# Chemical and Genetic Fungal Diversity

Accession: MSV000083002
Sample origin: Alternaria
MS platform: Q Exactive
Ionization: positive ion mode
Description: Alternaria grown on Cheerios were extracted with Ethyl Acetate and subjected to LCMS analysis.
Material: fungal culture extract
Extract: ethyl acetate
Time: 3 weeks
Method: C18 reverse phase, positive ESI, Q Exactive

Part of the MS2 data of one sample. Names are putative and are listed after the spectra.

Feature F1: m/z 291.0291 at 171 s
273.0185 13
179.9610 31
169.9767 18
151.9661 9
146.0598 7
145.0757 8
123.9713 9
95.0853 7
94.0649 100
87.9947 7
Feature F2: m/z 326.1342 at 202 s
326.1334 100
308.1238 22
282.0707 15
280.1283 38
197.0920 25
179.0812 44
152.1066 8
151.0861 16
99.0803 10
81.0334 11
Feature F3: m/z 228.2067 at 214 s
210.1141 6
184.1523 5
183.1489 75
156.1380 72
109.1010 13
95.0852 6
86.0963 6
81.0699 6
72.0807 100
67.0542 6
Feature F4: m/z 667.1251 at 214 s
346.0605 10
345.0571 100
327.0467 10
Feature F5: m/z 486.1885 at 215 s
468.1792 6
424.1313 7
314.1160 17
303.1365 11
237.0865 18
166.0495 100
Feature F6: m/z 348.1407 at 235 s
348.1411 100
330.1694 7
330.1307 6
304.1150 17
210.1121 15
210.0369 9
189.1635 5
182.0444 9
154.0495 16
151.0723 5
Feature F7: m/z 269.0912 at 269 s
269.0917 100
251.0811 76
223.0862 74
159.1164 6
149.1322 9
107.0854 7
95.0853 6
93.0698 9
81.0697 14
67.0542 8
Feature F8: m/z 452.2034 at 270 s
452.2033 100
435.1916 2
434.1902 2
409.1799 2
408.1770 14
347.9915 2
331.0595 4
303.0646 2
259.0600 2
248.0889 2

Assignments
F1 (291.0291): Fragment formulas: 273.0185 C11H11Cl2N2O2+, 179.9610 C5H4Cl2NO2+, 169.9767 C4H6Cl2NO2+, 151.9661 C4H4Cl2NO+, 123.9713 C3H4Cl2N+, 94.0649 C6H8N+. C11H13Cl2N2O3+; most likely C11H12Cl2N2O3 as [M+H]+. No structure assigned.
Ranked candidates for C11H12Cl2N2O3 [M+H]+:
Nc1ccc(C(=O)C(CO)NC(=O)C(Cl)Cl)cc1, p=0.13
O=C(NC(CO)C(=O)Nc1ccccc1)C(Cl)Cl (in silico), p=0.11
none of these, p=0.76
F2 (326.1342): Peaks explained: 280.1283 C13H18N3O4+, 197.0920 C9H13N2O3+, 179.0812 C9H11N2O2+. C14H20N3O6+; most likely C14H19N3O6 as [M+H]+. No structure assigned. Likely class: Carboxylic acids and derivatives.
F3 (228.2067): Ion formula C12H26N3O+; adduct and structure open.
F4 (667.1251): C30H28NaO16+; most likely C15H14O8 as [2M+Na]+. No structure assigned. Another ion of the same compound would help confirm this.
F5 (486.1885): Level 4: C22H24FN7O5 | [M+H]+.
F6 (348.1407): C16H23NNaO6+; most likely C16H23NO6 as [M+Na]+. No structure assigned.
F7 (269.0912): C15H13N2O3+; most likely C15H12N2O3 as [M+H]+. No structure assigned.
Ranked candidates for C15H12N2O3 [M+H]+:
4-oxo-4-(9H-pyrido[3,4-b]indol-1-yl)butanoic acid, O=C(O)CCC(=O)c1nccc2c1[nH]c1ccccc12, p=0.43
4-oxo-4-(9H-pyrido[2,3-b]indol-6-yl)butanoic acid, O=C(O)CCC(=O)c1ccc2[nH]c3ncccc3c2c1, p=0.05
none of these, p=0.52
F8 (452.2034): C24H31NNaO6+; most likely C24H31NO6 as [M+Na]+. No structure assigned.
